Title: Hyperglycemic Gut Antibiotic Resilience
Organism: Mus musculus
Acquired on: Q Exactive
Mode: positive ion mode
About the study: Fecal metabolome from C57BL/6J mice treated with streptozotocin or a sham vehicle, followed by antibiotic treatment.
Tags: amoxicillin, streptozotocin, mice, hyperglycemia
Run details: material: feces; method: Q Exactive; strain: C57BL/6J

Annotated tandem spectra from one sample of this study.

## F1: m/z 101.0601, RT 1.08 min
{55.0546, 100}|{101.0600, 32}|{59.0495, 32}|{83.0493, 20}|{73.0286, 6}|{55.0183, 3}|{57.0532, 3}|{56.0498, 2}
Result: Composition C5H9O2+; not identified further.
Annotated peaks: 101.0600 C5H9O2+ precursor; 83.0493 C5H7O+ (loss of H2O); 73.0286 C3H5O2+ (loss of C2H4); 59.0495 C3H7O+ (loss of C2H2O); 55.0546 C4H7+ (loss of CH2O2)

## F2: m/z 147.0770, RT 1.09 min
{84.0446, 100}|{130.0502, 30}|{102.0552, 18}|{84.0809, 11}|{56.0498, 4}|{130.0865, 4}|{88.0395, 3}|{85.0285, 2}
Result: Glutamine, C5H10N2O3, [M+H]+, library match (level 2). SMILES N=C(O)CCC(N)C(=O)O.
Annotated peaks: 130.0502 C5H8NO3+ (loss of NH3); 102.0552 C4H8NO2+ (loss of CH3NO); 85.0285 C4H5O2+ (loss of CH6N2O); 84.0446 C4H6NO+ (loss of CH5NO2); 56.0498 C3H6N+ (loss of C2H5NO3)

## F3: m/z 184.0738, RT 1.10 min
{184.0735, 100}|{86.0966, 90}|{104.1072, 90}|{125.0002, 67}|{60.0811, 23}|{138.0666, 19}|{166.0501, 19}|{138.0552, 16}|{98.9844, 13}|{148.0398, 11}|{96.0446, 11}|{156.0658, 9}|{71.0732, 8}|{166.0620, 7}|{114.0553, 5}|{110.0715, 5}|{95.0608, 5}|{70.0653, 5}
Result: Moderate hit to Phosphocholine, C[N+](C)(C)CCOP(=O)(O)O; C5H15NO4P as [M]+. The formula is firmer than the structure.
Annotated peaks: 184.0735 C5H15NO4P+ precursor; 125.0002 C2H6O4P+ (loss of C3H9N); 104.1072 C5H14NO+ (loss of HPO3); 98.9844 H4O4P+ (loss of C5H11N); 86.0966 C5H12N+ (loss of H3PO4); 60.0811 C3H10N+ (loss of C2H5O4P)
